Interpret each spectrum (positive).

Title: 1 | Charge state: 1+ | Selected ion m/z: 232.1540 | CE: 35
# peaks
moz=232.1544, i=21, ann=C11H22NO4+ (precursor)
moz=173.0809, i=16, ann=C8H13O4+ loss of C3H9N
moz=85.0290, i=100, ann=C4H5O2+ loss of C7H17NO2
moz=60.0816, i=6, ann=C3H10N+ loss of C8H12O4
Call: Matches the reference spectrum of CAR 4:0: C11H22NO4, ion [M]+. The spectrum gives chain length, not branching or attachment site. (acylcarnitine). RT = 2.8 min

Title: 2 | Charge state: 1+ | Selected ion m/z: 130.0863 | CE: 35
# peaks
moz=130.0866, i=73, ann=C6H12NO2+ (precursor)
moz=112.0761, i=69, ann=C6H10NO+ loss of H2O
moz=84.0814, i=42, ann=C5H10N+ loss of CH2O2
moz=84.0450, i=100, ann=C4H6NO+ loss of C2H6O
moz=72.0061, i=27
Call: Composition C6H12NO2+; not identified further. Estimated probability 1.00. RT = 3.0 min.
Chance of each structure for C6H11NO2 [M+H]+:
0.11 Nipecotic acid, O=C(O)C1CCCNC1
0.04 Isonipecotic acid, O=C(O)C1CCNCC1
0.85 something else

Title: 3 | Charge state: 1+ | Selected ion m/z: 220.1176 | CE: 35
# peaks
moz=220.1178, i=18, ann=C9H18NO5+ (precursor)
moz=202.1073, i=42, ann=C9H16NO4+ loss of H2O
moz=184.0969, i=35, ann=C9H14NO3+ loss of 2 H2O
moz=174.1124, i=4, ann=C8H16NO3+ loss of CH2O2
moz=166.0867, i=5, ann=C9H12NO2+ loss of 3 H2O
moz=160.0969, i=5, ann=C7H14NO3+ (*CNC(=O)C(O)C(C)(C)CO)
moz=142.0860, i=11, ann=C7H12NO2+ loss of C2H6O3
moz=124.0757, i=17, ann=C7H10NO+ loss of C2H8O4
moz=116.0345, i=21, ann=C4H6NO3+ (*C(=O)NCCC(=O)O)
moz=103.0757, i=11, ann=C5H11O2+ (*C(O)C(C)(C)CO)
moz=98.0240, i=12, ann=C4H4NO2+ loss of C5H14O3
moz=95.0494, i=4, ann=C6H7O+ loss of C3H11NO4
moz=90.0555, i=100, ann=C3H8NO2+ loss of C6H10O3
moz=85.0653, i=10, ann=C5H9O+ loss of C4H9NO4
moz=72.0450, i=10, ann=C3H6NO+ loss of C6H12O4
Call: C9H17NO5, seen as [M+H]+. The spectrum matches pantothenic acid, CC(C)(CO)C(O)C(=O)NCCC(=O)O (MSI level 2). (Organooxygen compounds). RT = 3.1 min

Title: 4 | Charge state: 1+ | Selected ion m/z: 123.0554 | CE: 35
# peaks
moz=123.0554, i=100, ann=C6H7N2O+ (precursor)
moz=118.0348, i=2
moz=106.0285, i=1, ann=C6H4NO+ loss of NH3
moz=100.0247, i=2
moz=96.0448, i=3, ann=C5H6NO+ loss of HCN
moz=80.0501, i=7, ann=C5H6N+ loss of HNCO
Call: C6H6N2O, seen as [M+H]+; assigned to Nicotinamide, NC(=O)c1cccnc1. Likely class: Pyridines and derivatives. Estimated probability 0.90. RT = 3.2 min.
Chance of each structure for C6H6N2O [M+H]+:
0.90 Nicotinamide, NC(=O)c1cccnc1
0.04 Isonicotinamide, NC(=O)c1ccncc1
0.06 something else

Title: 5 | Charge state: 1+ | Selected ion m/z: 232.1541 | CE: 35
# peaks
moz=232.1543, i=22, ann=C11H22NO4+ (precursor)
moz=173.0808, i=17, ann=C8H13O4+ loss of C3H9N
moz=85.0289, i=100, ann=C4H5O2+ loss of C7H17NO2
moz=60.0815, i=6, ann=C3H10N+ loss of C8H12O4
Call: Lipid CAR 4:0 (C11H22NO4, [M]+), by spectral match. The spectrum gives chain length, not branching or attachment site. Class: acylcarnitine. RT = 3.2 min

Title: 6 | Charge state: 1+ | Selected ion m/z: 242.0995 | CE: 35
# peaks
moz=242.0996, i=100, ann=C9H17NNaO5+ (precursor)
moz=224.0889, i=20, ann=C9H15NNaO4+ loss of H2O
moz=194.0773, i=2
moz=172.1164, i=2
moz=171.0633, i=2, ann=C6H12NaO4+ loss of C3H5NO
moz=170.0923, i=1
moz=153.0638, i=2
moz=153.0522, i=11, ann=C6H10NaO3+ loss of C3H7NO2
moz=128.1018, i=1
moz=112.0371, i=15, ann=C3H7NNaO2+ loss of C6H10O3
Call: C9H17NO5, seen as [M+Na]+. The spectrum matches pantothenic acid, CC(C)(CO)C(O)C(=O)NCCC(=O)O (MSI level 2). Belongs to Organooxygen compounds. RT = 3.3 min

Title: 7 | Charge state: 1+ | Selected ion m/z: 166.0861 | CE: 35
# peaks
moz=124.0869, i=10
moz=120.0810, i=100, ann=C8H10N+ phenylalanine immonium
moz=73.0654, i=17, ann=C4H9O+ loss of C5H3NO
Call: C9H11NO2, seen as [M+H]+; assigned to Phenylalanine, NC(Cc1ccccc1)C(=O)O. Likely class: Carboxylic acids and derivatives. Estimated probability 0.91. RT = 3.5 min.
Chance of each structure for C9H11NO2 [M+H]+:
0.91 Phenylalanine, NC(Cc1ccccc1)C(=O)O
0.09 something else

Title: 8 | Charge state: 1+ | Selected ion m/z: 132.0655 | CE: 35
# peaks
moz=132.0658, i=8, ann=C5H10NO3+ (precursor)
moz=114.0561, i=4, ann=C5H8NO2+ loss of H2O
moz=90.0555, i=100, ann=C3H8NO2+ loss of C2H2O
moz=88.0399, i=10, ann=C3H6NO2+ loss of C2H4O
moz=86.0606, i=28, ann=C4H8NO+ loss of CH2O2
Call: Ion C5H10NO3+, likely [M+H]+ of C5H9NO3; structure open. Likely class: Carboxylic acids and derivatives. Estimated probability 0.97. RT = 3.6 min.
Chance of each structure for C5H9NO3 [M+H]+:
0.31 4-hydroxyproline, O=C(O)C1CC(O)CN1
0.11 N-acetylalanine, CC(=O)NC(C)C(=O)O
0.58 something else

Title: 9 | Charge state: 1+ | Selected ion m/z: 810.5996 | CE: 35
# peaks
moz=576.8016, i=7
moz=506.2057, i=6
moz=415.2137, i=7
moz=281.2131, i=7, ann=C17H29O3+
moz=263.1892, i=6
moz=262.0508, i=7
moz=258.0043, i=6
moz=184.0735, i=100, ann=C5H15NO4P+
moz=136.0983, i=6
moz=125.0004, i=8, ann=C2H6O4P+
moz=86.0972, i=11, ann=C5H12N+
Call: Lipid: PC 38:4 (C46H84NO8P, [M+H]+). Only the total of carbons and double bonds is known. RT = 3.7 min

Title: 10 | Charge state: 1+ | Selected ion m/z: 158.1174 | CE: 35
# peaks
moz=158.1175, i=100, ann=C8H16NO2+ (precursor)
moz=112.0762, i=1, ann=C6H10NO+ loss of C2H6O
moz=95.0859, i=1, ann=C7H11+ loss of CH5NO2
Call: Ion C8H16NO2+, likely [M+H]+ of C8H15NO2; structure open. Estimated probability 0.93. RT = 3.8 min.
Chance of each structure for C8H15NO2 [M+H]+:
0.07 tranexamic acid, NCC1CCC(C(=O)O)CC1
0.03 7-methylazepane-2-carboxylic acid, CC1CCCCC(C(=O)O)N1
0.90 something else

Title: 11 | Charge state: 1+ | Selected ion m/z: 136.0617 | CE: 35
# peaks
moz=136.0618, i=100, ann=C5H6N5+ (precursor)
moz=119.0359, i=1, ann=C5H3N4+ loss of NH3
moz=90.0179, i=1
Call: Composition C5H6N5+; not identified further. Estimated probability 0.99. RT = 3.8 min

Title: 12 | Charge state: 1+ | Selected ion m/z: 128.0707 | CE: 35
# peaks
moz=112.0763, i=59
moz=84.0814, i=31, ann=C5H10N+ loss of CO2
moz=84.0454, i=100, ann=C4H6NO+ loss of C2H4O
moz=78.0945, i=33
moz=70.0656, i=36, ann=C4H8N+ loss of C2H2O2
moz=50.9293, i=35
Call: Composition C6H10NO2+; not identified further. Estimated probability 0.99. RT = 3.9 min

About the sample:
Sample origin: Mus musculus
Instrument: Thermo Q Exactive Orbitrap
Time: embryonic day 15
Health: normal pregnancy (euglycemic)
Genotype: wild type dam
Material: fetal brain
Treatment: 13C-glucose infusion of dam for 3 hours
Run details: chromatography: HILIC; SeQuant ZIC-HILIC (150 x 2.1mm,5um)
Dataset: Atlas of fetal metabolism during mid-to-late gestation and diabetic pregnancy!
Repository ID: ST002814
